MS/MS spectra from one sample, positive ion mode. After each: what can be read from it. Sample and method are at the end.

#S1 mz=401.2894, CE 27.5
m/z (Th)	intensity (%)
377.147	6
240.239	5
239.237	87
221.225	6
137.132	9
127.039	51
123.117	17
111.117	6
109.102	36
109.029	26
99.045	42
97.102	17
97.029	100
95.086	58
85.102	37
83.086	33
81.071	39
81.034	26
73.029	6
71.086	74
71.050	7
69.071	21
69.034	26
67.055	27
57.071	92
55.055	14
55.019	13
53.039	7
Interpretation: Composition C22H41O6+; not identified further. Estimated probability 1.00.
Annotated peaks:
- 53.039 C4H5+
- 55.019 C3H3O+
- 55.055 C4H7+
- 57.071 C4H9+
- 67.055 C5H7+
- 69.034 C4H5O+
- 69.071 C5H9+
- 71.050 C4H7O+
- 71.086 C5H11+
- 73.029 C3H5O2+
- 81.034 C5H5O+
- 81.071 C6H9+
- 83.086 C6H11+
- 85.102 C6H13+
- 95.086 C7H11+
- 97.029 C5H5O2+
- 97.102 C7H13+
- 99.045 C5H7O2+
- 109.029 C6H5O2+
- 109.102 C8H13+
- 111.117 C8H15+
- 123.117 C9H15+
- 127.039 C6H7O3+
- 137.132 C10H17+
- 239.237 C16H31O+ loss of C6H10O5

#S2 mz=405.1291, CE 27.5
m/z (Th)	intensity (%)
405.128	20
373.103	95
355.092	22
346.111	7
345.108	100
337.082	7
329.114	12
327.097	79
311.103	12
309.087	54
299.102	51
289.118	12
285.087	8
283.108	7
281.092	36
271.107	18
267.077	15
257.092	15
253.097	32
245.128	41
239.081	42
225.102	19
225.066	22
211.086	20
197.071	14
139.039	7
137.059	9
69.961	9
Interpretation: C19H21N2O8+; most likely C19H20N2O8 as [M+H]+. No structure assigned. Estimated probability 0.81.
Annotated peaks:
- 137.059 C8H9O2+
- 139.039 C7H7O3+
- 197.071 C12H9N2O+
- 211.086 C13H11N2O+ loss of C6H10O7
- 225.066 C13H9N2O2+ loss of C6H12O6
- 225.102 C14H13N2O+ loss of C5H8O7
- 239.081 C14H11N2O2+ loss of C5H10O6
- 245.128 C14H17N2O2+ loss of C5H4O6
- 253.097 C15H13N2O2+ loss of C4H8O6
- 257.092 C14H13N2O3+ loss of C5H8O5
- 267.077 C15H11N2O3+ loss of C4H10O5
- 271.107 C15H15N2O3+ loss of C4H6O5
- 281.092 C16H13N2O3+ loss of C3H8O5
- 283.108 C16H15N2O3+ loss of C3H6O5
- 285.087 C15H13N2O4+ loss of C4H8O4
- 289.118 C15H17N2O4+ loss of C4H4O4
- 299.102 C16H15N2O4+ loss of C3H6O4
- 309.087 C17H13N2O4+ loss of C2H8O4
- 311.103 C17H15N2O4+ loss of C2H6O4
- 327.097 C17H15N2O5+ loss of C2H6O3
- 329.114 C17H17N2O5+ loss of C2H4O3
- 337.082 C18H13N2O5+ loss of CH8O3
- 345.108 C17H17N2O6+ loss of C2H4O2
- 355.092 C18H15N2O6+ loss of CH6O2
- 373.103 C18H17N2O7+ loss of CH4O
- 405.128 C19H21N2O8+ (precursor)

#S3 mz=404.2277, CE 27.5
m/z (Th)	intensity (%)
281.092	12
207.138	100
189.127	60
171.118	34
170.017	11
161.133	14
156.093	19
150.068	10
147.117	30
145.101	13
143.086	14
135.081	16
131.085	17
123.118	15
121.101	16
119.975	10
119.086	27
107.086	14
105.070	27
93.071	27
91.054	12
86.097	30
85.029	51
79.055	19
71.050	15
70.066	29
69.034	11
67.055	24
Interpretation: Composition C19H34NO8+; not identified further. Estimated probability 1.00.
Annotated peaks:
- 67.055 C5H7+
- 69.034 C4H5O+
- 79.055 C6H7+
- 85.029 C4H5O2+
- 91.054 C7H7+
- 93.071 C7H9+
- 105.070 C8H9+
- 107.086 C8H11+
- 119.086 C9H11+
- 121.101 C9H13+
- 123.118 C9H15+
- 131.085 C10H11+
- 135.081 C9H11O+
- 143.086 C11H11+
- 145.101 C11H13+
- 147.117 C11H15+
- 150.068 C9H10O2+•
- 156.093 C12H12+•
- 161.133 C12H17+
- 171.118 C13H15+
- 189.127 C13H17O+
- 207.138 C13H19O2+ loss of C6H15NO6

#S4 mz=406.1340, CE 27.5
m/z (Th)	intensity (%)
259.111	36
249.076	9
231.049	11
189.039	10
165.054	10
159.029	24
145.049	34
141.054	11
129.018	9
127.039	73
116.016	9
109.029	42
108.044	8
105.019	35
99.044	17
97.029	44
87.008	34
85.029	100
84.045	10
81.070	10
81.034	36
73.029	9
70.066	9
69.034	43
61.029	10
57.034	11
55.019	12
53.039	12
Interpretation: C16H24NO11+; most likely C16H20O11 as [M+NH4]+. No structure assigned. Likely class: Organooxygen compounds. Estimated probability 0.95.
Possible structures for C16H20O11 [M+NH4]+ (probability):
- COc1cc(OC2OC(COC(=O)CC(=O)O)C(O)C(O)C2O)ccc1O (in silico) 0.13
- not listed 0.87
Annotated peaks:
- 53.039 C4H5+
- 55.019 C3H3O+
- 57.034 C3H5O+
- 61.029 C2H5O2+
- 69.034 C4H5O+
- 73.029 C3H5O2+
- 81.034 C5H5O+
- 81.070 C6H9+
- 85.029 C4H5O2+
- 87.008 C3H3O3+
- 97.029 C5H5O2+
- 99.044 C5H7O2+
- 105.019 C3H5O4+
- 109.029 C6H5O2+
- 127.039 C6H7O3+
- 129.018 C5H5O4+
- 141.054 C7H9O3+
- 145.049 C6H9O4+
- 159.029 C6H7O5+
- 165.054 C9H9O3+
- 189.039 C7H9O6+
- 231.049 C9H11O7+ loss of C7H13NO4
- 249.076 C13H13O5+ loss of C3H11NO6

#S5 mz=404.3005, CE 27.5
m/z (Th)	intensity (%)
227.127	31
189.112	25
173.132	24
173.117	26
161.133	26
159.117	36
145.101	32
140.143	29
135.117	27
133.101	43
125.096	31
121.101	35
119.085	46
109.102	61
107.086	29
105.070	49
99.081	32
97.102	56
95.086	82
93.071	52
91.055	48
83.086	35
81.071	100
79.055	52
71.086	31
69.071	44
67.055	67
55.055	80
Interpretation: Composition C21H42NO6+; not identified further. Estimated probability 1.00.
Annotated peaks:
- 55.055 C4H7+
- 67.055 C5H7+
- 69.071 C5H9+
- 71.086 C5H11+
- 79.055 C6H7+
- 81.071 C6H9+
- 83.086 C6H11+
- 91.055 C7H7+
- 93.071 C7H9+
- 95.086 C7H11+
- 97.102 C7H13+
- 99.081 C6H11O+
- 105.070 C8H9+
- 107.086 C8H11+
- 109.102 C8H13+
- 119.085 C9H11+
- 121.101 C9H13+
- 125.096 C8H13O+
- 133.101 C10H13+
- 135.117 C10H15+
- 145.101 C11H13+
- 159.117 C12H15+
- 161.133 C12H17+
- 173.117 C9H17O3+
- 173.132 C13H17+
- 189.112 C9H17O4+

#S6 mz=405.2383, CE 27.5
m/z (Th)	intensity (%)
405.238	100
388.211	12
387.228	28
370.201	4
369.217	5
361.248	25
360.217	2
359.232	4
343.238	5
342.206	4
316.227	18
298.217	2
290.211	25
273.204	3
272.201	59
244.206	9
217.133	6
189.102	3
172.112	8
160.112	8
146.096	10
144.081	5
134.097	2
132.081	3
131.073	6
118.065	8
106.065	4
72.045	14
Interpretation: Composition C22H33N2O5+; not identified further. Estimated probability 0.98.
Annotated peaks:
- 72.045 C3H6NO+
- 106.065 C7H8N+
- 118.065 C8H8N+
- 132.081 C9H10N+
- 144.081 C10H10N+
- 146.096 C10H12N+
- 160.112 C11H14N+
- 172.112 C12H14N+
- 189.102 C11H13N2O+
- 217.133 C13H17N2O+ loss of C9H16O4
- 244.206 C17H26N+ loss of C5H7NO5
- 272.201 C18H26NO+ loss of C4H7NO4
- 290.211 C18H28NO2+ loss of C4H5NO3
- 298.217 C20H28NO+ loss of C2H5NO4
- 316.227 C20H30NO2+ loss of C2H3NO3
- 342.206 C21H28NO3+ loss of CH5NO2
- 343.238 C21H31N2O2+ loss of CH2O3
- 359.232 C21H31N2O3+ loss of CH2O2
- 361.248 C21H33N2O3+ loss of CO2
- 369.217 C22H29N2O3+ loss of 2 H2O
- 370.201 C22H28NO4+ loss of H2O + NH3
- 387.228 C22H31N2O4+ loss of H2O
- 405.238 C22H33N2O5+ (precursor)

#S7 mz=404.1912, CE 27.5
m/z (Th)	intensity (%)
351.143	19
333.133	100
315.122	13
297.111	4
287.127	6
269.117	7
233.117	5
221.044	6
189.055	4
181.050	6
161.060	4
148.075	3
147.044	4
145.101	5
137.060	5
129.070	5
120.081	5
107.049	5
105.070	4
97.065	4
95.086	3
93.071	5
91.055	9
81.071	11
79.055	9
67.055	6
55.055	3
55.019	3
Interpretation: C18H30NO9+; most likely C18H26O9 as [M+NH4]+. No structure assigned. Estimated probability 0.97.
Annotated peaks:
- 67.055 C5H7+
- 79.055 C6H7+
- 81.071 C6H9+
- 91.055 C7H7+
- 93.071 C7H9+
- 105.070 C8H9+
- 107.049 C7H7O+
- 129.070 C10H9+
- 137.060 C8H9O2+
- 145.101 C11H13+
- 147.044 C9H7O2+
- 161.060 C10H9O2+
- 181.050 C9H9O4+
- 221.044 C11H9O5+ loss of C7H21NO4
- 269.117 C17H17O3+ loss of CH13NO6
- 287.127 C17H19O4+ loss of CH11NO5
- 315.122 C18H19O5+ loss of H11NO4
- 333.133 C18H21O6+ loss of H9NO3
- 351.143 C18H23O7+ loss of 2 H2O + NH3

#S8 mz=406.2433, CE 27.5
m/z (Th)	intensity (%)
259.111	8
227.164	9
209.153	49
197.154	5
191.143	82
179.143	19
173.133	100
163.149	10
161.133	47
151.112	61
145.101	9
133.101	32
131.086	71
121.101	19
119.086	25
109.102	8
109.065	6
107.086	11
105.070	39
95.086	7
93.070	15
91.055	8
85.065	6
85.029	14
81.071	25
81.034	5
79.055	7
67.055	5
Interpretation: C19H36NO8+; most likely C19H32O8 as [M+NH4]+. No structure assigned. Likely class: Prenol lipids. Estimated probability 0.93.
Possible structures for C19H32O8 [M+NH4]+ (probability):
- CC(=O)CCC1=C(C)C(OC2OC(CO)C(O)C(O)C2O)C(O)CC1(C)C 0.06
- Icariside B8, CC(=O)CCC1=C(C)C(O)C(OC2OC(CO)C(O)C(O)C2O)CC1(C)C 0.06
- CC(=O)CCC1C(C)=CC(OC2OC(CO)C(O)C(O)C2O)C(O)C1(C)C 0.03
- not listed 0.85
Annotated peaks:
- 67.055 C5H7+
- 79.055 C6H7+
- 81.034 C5H5O+
- 81.071 C6H9+
- 85.029 C4H5O2+
- 85.065 C5H9O+
- 91.055 C7H7+
- 93.070 C7H9+
- 95.086 C7H11+
- 105.070 C8H9+
- 107.086 C8H11+
- 109.065 C7H9O+
- 109.102 C8H13+
- 119.086 C9H11+
- 121.101 C9H13+
- 131.086 C10H11+
- 133.101 C10H13+
- 145.101 C11H13+
- 151.112 C10H15O+
- 161.133 C12H17+
- 163.149 C12H19+
- 173.133 C13H17+
- 179.143 C12H19O+
- 191.143 C13H19O+
- 197.154 C12H21O2+
- 209.153 C13H21O2+ loss of C6H15NO6
- 227.164 C13H23O3+ loss of C6H13NO5

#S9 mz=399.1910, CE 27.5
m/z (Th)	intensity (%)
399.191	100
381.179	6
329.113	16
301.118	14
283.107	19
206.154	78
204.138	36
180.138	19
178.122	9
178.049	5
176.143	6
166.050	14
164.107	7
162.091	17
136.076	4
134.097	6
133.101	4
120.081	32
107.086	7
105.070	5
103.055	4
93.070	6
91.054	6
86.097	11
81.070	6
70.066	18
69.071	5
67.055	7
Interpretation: Composition C22H27N2O5+; not identified further. Estimated probability 0.99.
Annotated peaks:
- 67.055 C5H7+
- 69.071 C5H9+
- 70.066 C4H8N+
- 81.070 C6H9+
- 86.097 C5H12N+
- 91.054 C7H7+
- 93.070 C7H9+
- 103.055 C8H7+
- 105.070 C8H9+
- 107.086 C8H11+
- 120.081 C8H10N+
- 133.101 C10H13+
- 134.097 C9H12N+
- 136.076 C8H10NO+
- 162.091 C10H12NO+
- 164.107 C10H14NO+
- 166.050 C8H8NO3+
- 176.143 C12H18N+
- 178.049 C9H8NO3+
- 178.122 C11H16NO+
- 180.138 C11H18NO+
- 204.138 C13H18NO+ loss of C9H9NO4
- 206.154 C13H20NO+ loss of C9H7NO4
- 283.107 C16H15N2O3+ loss of C6H12O2
- 301.118 C16H17N2O4+ loss of C6H10O
- 329.113 C17H17N2O5+ loss of C5H10
- 399.191 C22H27N2O5+ (precursor)

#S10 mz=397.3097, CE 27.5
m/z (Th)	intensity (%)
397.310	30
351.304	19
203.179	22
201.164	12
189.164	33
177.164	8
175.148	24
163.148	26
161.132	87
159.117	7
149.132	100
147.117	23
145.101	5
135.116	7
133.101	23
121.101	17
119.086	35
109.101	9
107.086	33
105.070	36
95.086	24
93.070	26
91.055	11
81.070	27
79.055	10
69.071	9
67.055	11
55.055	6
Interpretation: Composition C27H41O2+; not identified further. Estimated probability 1.00.
Annotated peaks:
- 55.055 C4H7+
- 67.055 C5H7+
- 69.071 C5H9+
- 79.055 C6H7+
- 81.070 C6H9+
- 91.055 C7H7+
- 93.070 C7H9+
- 95.086 C7H11+
- 105.070 C8H9+
- 107.086 C8H11+
- 109.101 C8H13+
- 119.086 C9H11+
- 121.101 C9H13+
- 133.101 C10H13+
- 135.116 C10H15+
- 145.101 C11H13+
- 147.117 C11H15+
- 149.132 C11H17+
- 159.117 C12H15+
- 161.132 C12H17+
- 163.148 C12H19+
- 175.148 C13H19+
- 177.164 C13H21+
- 189.164 C14H21+
- 201.164 C15H21+ loss of C12H20O2
- 203.179 C15H23+ loss of C12H18O2
- 351.304 C26H39+ loss of CH2O2
- 397.310 C27H41O2+ (precursor)

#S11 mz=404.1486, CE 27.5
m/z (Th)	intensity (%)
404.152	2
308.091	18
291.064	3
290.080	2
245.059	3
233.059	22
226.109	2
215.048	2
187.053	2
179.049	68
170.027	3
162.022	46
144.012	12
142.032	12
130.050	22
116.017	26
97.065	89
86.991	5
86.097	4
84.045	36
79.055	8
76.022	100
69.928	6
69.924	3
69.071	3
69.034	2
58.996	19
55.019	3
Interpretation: C16H26N3O7S+; most likely C16H25N3O7S as [M+H]+. No structure assigned. Estimated probability 0.94.
Annotated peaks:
- 58.996 C2H3S+
- 76.022 C2H6NS+
- 79.055 C6H7+
- 84.045 C4H6NO+
- 86.991 C3H3OS+
- 97.065 C6H9O+
- 116.017 C4H6NOS+
- 130.050 C5H8NO3+
- 142.032 C6H8NOS+
- 144.012 C5H6NO2S+
- 162.022 C5H8NO3S+
- 233.059 C8H13N2O4S+ loss of C8H13NO3
- 308.091 C10H18N3O6S+ loss of C6H8O
- 404.152 C16H26N3O7S+ (precursor)

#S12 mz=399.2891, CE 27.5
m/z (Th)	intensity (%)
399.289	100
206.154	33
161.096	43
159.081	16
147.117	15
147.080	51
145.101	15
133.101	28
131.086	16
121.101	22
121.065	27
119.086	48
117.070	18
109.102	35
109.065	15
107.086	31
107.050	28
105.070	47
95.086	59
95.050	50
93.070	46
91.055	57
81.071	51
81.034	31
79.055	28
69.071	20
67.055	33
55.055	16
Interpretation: Composition C26H39O3+; not identified further. Estimated probability 0.99.
Annotated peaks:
- 55.055 C4H7+
- 67.055 C5H7+
- 69.071 C5H9+
- 79.055 C6H7+
- 81.034 C5H5O+
- 81.071 C6H9+
- 91.055 C7H7+
- 93.070 C7H9+
- 95.050 C6H7O+
- 95.086 C7H11+
- 105.070 C8H9+
- 107.050 C7H7O+
- 107.086 C8H11+
- 109.065 C7H9O+
- 109.102 C8H13+
- 117.070 C9H9+
- 119.086 C9H11+
- 121.065 C8H9O+
- 121.101 C9H13+
- 131.086 C10H11+
- 133.101 C10H13+
- 145.101 C11H13+
- 147.080 C10H11O+
- 147.117 C11H15+
- 159.081 C11H11O+
- 161.096 C11H13O+
- 399.289 C26H39O3+ (precursor)

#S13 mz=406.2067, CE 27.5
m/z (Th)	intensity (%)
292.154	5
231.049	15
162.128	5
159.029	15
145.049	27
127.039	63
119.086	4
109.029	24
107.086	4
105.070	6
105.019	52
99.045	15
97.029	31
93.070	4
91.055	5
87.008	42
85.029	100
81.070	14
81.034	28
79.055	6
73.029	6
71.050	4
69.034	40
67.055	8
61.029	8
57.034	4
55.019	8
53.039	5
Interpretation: C18H32NO9+; most likely C18H28O9 as [M+NH4]+. No structure assigned. Estimated probability 0.99.
Annotated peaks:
- 53.039 C4H5+
- 55.019 C3H3O+
- 57.034 C3H5O+
- 61.029 C2H5O2+
- 67.055 C5H7+
- 69.034 C4H5O+
- 71.050 C4H7O+
- 73.029 C3H5O2+
- 79.055 C6H7+
- 81.034 C5H5O+
- 81.070 C6H9+
- 85.029 C4H5O2+
- 87.008 C3H3O3+
- 91.055 C7H7+
- 93.070 C7H9+
- 97.029 C5H5O2+
- 99.045 C5H7O2+
- 105.019 C3H5O4+
- 105.070 C8H9+
- 107.086 C8H11+
- 109.029 C6H5O2+
- 119.086 C9H11+
- 127.039 C6H7O3+
- 145.049 C6H9O4+
- 159.029 C6H7O5+
- 162.128 C11H16N+
- 231.049 C9H11O7+ loss of C9H21NO2
- 292.154 C16H22NO4+ loss of C2H10O5

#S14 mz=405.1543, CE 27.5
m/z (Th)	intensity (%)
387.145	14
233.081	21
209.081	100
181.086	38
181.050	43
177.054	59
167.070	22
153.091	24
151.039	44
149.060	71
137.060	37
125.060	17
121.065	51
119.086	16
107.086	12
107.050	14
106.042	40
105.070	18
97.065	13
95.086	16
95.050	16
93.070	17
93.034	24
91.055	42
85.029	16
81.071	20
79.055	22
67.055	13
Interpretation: C21H25O8+; most likely C21H24O8 as [M+H]+. No structure assigned. Estimated probability 0.75.
Annotated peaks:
- 67.055 C5H7+
- 79.055 C6H7+
- 81.071 C6H9+
- 85.029 C4H5O2+
- 91.055 C7H7+
- 93.034 C6H5O+
- 93.070 C7H9+
- 95.050 C6H7O+
- 95.086 C7H11+
- 97.065 C6H9O+
- 105.070 C8H9+
- 106.042 C7H6O+•
- 107.050 C7H7O+
- 107.086 C8H11+
- 119.086 C9H11+
- 121.065 C8H9O+
- 125.060 C7H9O2+
- 137.060 C8H9O2+
- 149.060 C9H9O2+
- 151.039 C8H7O3+
- 153.091 C9H13O2+
- 167.070 C9H11O3+
- 177.054 C10H9O3+
- 181.050 C9H9O4+
- 181.086 C10H13O3+
- 209.081 C11H13O4+ loss of C10H12O4
- 233.081 C13H13O4+ loss of C8H12O4
- 387.145 C21H23O7+ loss of H2O

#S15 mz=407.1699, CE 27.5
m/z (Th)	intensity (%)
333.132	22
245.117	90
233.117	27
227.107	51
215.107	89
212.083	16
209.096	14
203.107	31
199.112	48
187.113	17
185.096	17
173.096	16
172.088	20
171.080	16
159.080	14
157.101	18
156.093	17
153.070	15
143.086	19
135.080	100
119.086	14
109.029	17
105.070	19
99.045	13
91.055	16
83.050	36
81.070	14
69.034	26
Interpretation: Composition C21H27O8+; not identified further. Estimated probability 0.98.
Possible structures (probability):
- CC(C=CC1(O)C(C)=CC(=O)CC1(C)COC(=O)CC(C)(O)CC(=O)O)=CC(=O)O as [M+H-H2O]+ 0.05
- CC(C=CC1(O)C(C)=CC(=O)CC1(C)COC(=O)CC(C)=CC(=O)O)=CC(=O)O as [M+H]+ (in silico) 0.04
- CC(C=CC1(O)C(C)=CC(=O)CC1(C)CO)=CC(=O)OC(C)(CC(=O)O)CC(=O)O as [M+H-H2O]+ 0.04
- not listed 0.87
Annotated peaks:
- 69.034 C4H5O+
- 81.070 C6H9+
- 83.050 C5H7O+
- 91.055 C7H7+
- 99.045 C5H7O2+
- 105.070 C8H9+
- 109.029 C6H5O2+
- 119.086 C9H11+
- 135.080 C9H11O+
- 143.086 C11H11+
- 153.070 C12H9+
- 156.093 C12H12+•
- 157.101 C12H13+
- 159.080 C11H11O+
- 171.080 C12H11O+
- 172.088 C12H12O+•
- 173.096 C12H13O+
- 185.096 C13H13O+
- 187.113 C13H15O+
- 199.112 C14H15O+
- 203.107 C13H15O2+
- 209.096 C15H13O+ loss of C6H14O7
- 212.083 C14H12O2+•
- 215.107 C14H15O2+ loss of C7H12O6
- 227.107 C15H15O2+ loss of C6H12O6
- 233.117 C14H17O3+ loss of C7H10O5
- 245.117 C15H17O3+ loss of C6H10O5
- 333.132 C18H21O6+ loss of C3H6O2

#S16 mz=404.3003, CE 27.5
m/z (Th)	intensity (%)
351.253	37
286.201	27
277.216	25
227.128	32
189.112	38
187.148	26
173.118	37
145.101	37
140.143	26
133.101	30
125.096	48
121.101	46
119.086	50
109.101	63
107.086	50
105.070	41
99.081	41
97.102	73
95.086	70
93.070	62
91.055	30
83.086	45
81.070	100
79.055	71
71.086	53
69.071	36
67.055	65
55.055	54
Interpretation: Composition C21H42NO6+; not identified further. Estimated probability 1.00.
Annotated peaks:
- 55.055 C4H7+
- 67.055 C5H7+
- 69.071 C5H9+
- 71.086 C5H11+
- 79.055 C6H7+
- 81.070 C6H9+
- 83.086 C6H11+
- 91.055 C7H7+
- 93.070 C7H9+
- 95.086 C7H11+
- 97.102 C7H13+
- 99.081 C6H11O+
- 105.070 C8H9+
- 107.086 C8H11+
- 109.101 C8H13+
- 119.086 C9H11+
- 121.101 C9H13+
- 125.096 C8H13O+
- 133.101 C10H13+
- 145.101 C11H13+
- 173.118 C9H17O3+
- 187.148 C14H19+
- 189.112 C9H17O4+
- 277.216 C18H29O2+ loss of C3H13NO4
- 286.201 C15H28NO4+ loss of C6H14O2
- 351.253 C21H35O4+ loss of 2 H2O + NH3

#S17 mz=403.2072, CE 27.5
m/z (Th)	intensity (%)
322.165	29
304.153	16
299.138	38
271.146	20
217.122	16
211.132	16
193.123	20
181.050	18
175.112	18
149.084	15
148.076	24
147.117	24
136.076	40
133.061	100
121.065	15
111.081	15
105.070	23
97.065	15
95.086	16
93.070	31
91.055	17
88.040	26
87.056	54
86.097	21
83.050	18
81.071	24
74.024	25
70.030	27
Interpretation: C18H31N2O8+; most likely C18H30N2O8 as [M+H]+. No structure assigned. Estimated probability 0.94.
Annotated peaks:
- 70.030 C3H4NO+
- 74.024 C2H4NO2+
- 81.071 C6H9+
- 83.050 C5H7O+
- 86.097 C5H12N+
- 87.056 C3H7N2O+
- 88.040 C3H6NO2+
- 91.055 C7H7+
- 93.070 C7H9+
- 95.086 C7H11+
- 97.065 C6H9O+
- 105.070 C8H9+
- 111.081 C7H11O+
- 121.065 C8H9O+
- 133.061 C4H9N2O3+
- 136.076 C8H10NO+
- 147.117 C11H15+
- 148.076 C9H10NO+
- 149.084 C9H11NO+•
- 175.112 C12H15O+
- 181.050 C9H9O4+
- 193.123 C12H17O2+
- 211.132 C12H19O3+ loss of C6H12N2O5
- 217.122 C14H17O2+ loss of C4H14N2O6
- 299.138 C17H19N2O3+ loss of CH12O5
- 322.165 C17H24NO5+ loss of CH7NO3

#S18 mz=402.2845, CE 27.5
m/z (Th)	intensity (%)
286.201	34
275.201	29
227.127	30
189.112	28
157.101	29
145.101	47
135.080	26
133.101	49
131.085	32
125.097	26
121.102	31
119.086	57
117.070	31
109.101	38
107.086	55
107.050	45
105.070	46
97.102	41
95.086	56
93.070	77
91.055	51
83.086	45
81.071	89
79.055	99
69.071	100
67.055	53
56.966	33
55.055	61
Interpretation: Composition C21H40NO6+; not identified further. Estimated probability 0.99.
Annotated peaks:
- 55.055 C4H7+
- 67.055 C5H7+
- 69.071 C5H9+
- 79.055 C6H7+
- 81.071 C6H9+
- 83.086 C6H11+
- 91.055 C7H7+
- 93.070 C7H9+
- 95.086 C7H11+
- 97.102 C7H13+
- 105.070 C8H9+
- 107.050 C7H7O+
- 107.086 C8H11+
- 109.101 C8H13+
- 117.070 C9H9+
- 119.086 C9H11+
- 121.102 C9H13+
- 125.097 C8H13O+
- 131.085 C10H11+
- 133.101 C10H13+
- 135.080 C9H11O+
- 145.101 C11H13+
- 157.101 C12H13+
- 189.112 C9H17O4+
- 275.201 C18H27O2+ loss of C3H13NO4
- 286.201 C15H28NO4+ loss of C6H12O2

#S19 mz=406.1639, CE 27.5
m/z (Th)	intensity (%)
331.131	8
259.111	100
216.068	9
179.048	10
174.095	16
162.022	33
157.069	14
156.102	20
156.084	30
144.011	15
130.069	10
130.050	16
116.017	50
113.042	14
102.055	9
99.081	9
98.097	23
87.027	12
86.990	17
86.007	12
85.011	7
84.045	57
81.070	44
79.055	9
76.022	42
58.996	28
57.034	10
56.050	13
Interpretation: C16H28N3O7S+; most likely C16H27N3O7S as [M+H]+. No structure assigned. Estimated probability 0.93.
Possible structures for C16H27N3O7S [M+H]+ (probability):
- CCCC(CC=O)SCC(NC(=O)CCC(N)C(=O)O)C(=O)NCC(=O)O 0.30
- not listed 0.70
Annotated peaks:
- 56.050 C3H6N+
- 57.034 C3H5O+
- 58.996 C2H3S+
- 76.022 C2H6NS+
- 79.055 C6H7+
- 81.070 C6H9+
- 84.045 C4H6NO+
- 85.011 C4H5S+
- 86.007 C3H4NS+
- 86.990 C3H3OS+
- 87.027 C4H7S+
- 98.097 C6H12N+
- 99.081 C6H11O+
- 102.055 C4H8NO2+
- 113.042 C6H9S+
- 116.017 C4H6NOS+
- 130.050 C5H8NO3+
- 130.069 C6H12NS+
- 144.011 C5H6NO2S+
- 156.084 C8H14NS+
- 156.102 C8H14NO2+
- 157.069 C8H13OS+
- 162.022 C5H8NO3S+
- 174.095 C8H16NOS+
- 179.048 C5H11N2O3S+
- 259.111 C11H19N2O3S+ loss of C5H9NO4
- 331.131 C14H23N2O5S+ loss of C2H5NO2

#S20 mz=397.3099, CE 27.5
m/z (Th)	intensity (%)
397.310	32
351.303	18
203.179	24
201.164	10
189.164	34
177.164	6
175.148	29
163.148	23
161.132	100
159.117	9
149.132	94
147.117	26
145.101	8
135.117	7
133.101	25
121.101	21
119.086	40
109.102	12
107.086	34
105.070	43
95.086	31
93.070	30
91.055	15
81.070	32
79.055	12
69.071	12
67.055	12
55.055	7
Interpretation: Composition C27H41O2+; not identified further. Likely class: Steroids and steroid derivatives. Estimated probability 1.00.
Annotated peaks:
- 55.055 C4H7+
- 67.055 C5H7+
- 69.071 C5H9+
- 79.055 C6H7+
- 81.070 C6H9+
- 91.055 C7H7+
- 93.070 C7H9+
- 95.086 C7H11+
- 105.070 C8H9+
- 107.086 C8H11+
- 109.102 C8H13+
- 119.086 C9H11+
- 121.101 C9H13+
- 133.101 C10H13+
- 135.117 C10H15+
- 145.101 C11H13+
- 147.117 C11H15+
- 149.132 C11H17+
- 159.117 C12H15+
- 161.132 C12H17+
- 163.148 C12H19+
- 175.148 C13H19+
- 177.164 C13H21+
- 189.164 C14H21+
- 201.164 C15H21+ loss of C12H20O2
- 203.179 C15H23+ loss of C12H18O2
- 397.310 C27H41O2+ (precursor)

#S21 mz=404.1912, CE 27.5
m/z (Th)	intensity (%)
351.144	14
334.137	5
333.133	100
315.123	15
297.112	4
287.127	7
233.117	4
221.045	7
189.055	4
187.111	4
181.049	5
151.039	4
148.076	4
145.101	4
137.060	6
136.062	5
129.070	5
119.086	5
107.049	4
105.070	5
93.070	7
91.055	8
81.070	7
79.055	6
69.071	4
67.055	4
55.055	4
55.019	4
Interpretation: C18H30NO9+; most likely C18H26O9 as [M+NH4]+. No structure assigned. Estimated probability 0.97.
Annotated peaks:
- 55.019 C3H3O+
- 67.055 C5H7+
- 79.055 C6H7+
- 81.070 C6H9+
- 91.055 C7H7+
- 93.070 C7H9+
- 105.070 C8H9+
- 107.049 C7H7O+
- 119.086 C9H11+
- 129.070 C10H9+
- 137.060 C8H9O2+
- 181.049 C9H9O4+
- 189.055 C11H9O3+
- 221.045 C11H9O5+ loss of C7H21NO4
- 287.127 C17H19O4+ loss of CH11NO5
- 315.123 C18H19O5+ loss of H11NO4
- 333.133 C18H21O6+ loss of H9NO3
- 351.144 C18H23O7+ loss of 2 H2O + NH3

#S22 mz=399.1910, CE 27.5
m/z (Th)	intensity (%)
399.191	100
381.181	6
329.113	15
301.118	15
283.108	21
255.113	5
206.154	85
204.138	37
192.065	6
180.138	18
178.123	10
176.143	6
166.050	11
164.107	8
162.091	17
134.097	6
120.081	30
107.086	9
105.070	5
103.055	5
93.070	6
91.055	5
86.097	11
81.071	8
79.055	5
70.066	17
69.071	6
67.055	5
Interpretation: Composition C22H27N2O5+; not identified further. Estimated probability 0.99.
Annotated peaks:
- 67.055 C5H7+
- 69.071 C5H9+
- 70.066 C4H8N+
- 79.055 C6H7+
- 81.071 C6H9+
- 86.097 C5H12N+
- 91.055 C7H7+
- 93.070 C7H9+
- 103.055 C8H7+
- 105.070 C8H9+
- 107.086 C8H11+
- 120.081 C8H10N+
- 134.097 C9H12N+
- 162.091 C10H12NO+
- 164.107 C10H14NO+
- 166.050 C8H8NO3+
- 176.143 C12H18N+
- 178.123 C11H16NO+
- 180.138 C11H18NO+
- 192.065 C10H10NO3+
- 204.138 C13H18NO+ loss of C9H9NO4
- 206.154 C13H20NO+ loss of C9H7NO4
- 255.113 C15H15N2O2+ loss of C7H12O3
- 283.108 C16H15N2O3+ loss of C6H12O2
- 301.118 C16H17N2O4+ loss of C6H10O
- 329.113 C17H17N2O5+ loss of C5H10
- 381.181 C22H25N2O4+ loss of H2O
- 399.191 C22H27N2O5+ (precursor)

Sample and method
Study organism: Sesbania cannabina
Instrument: Q Exactive
Study: Reference metabolome of Sesbania cannabina, several tissues, redundant spectra removed
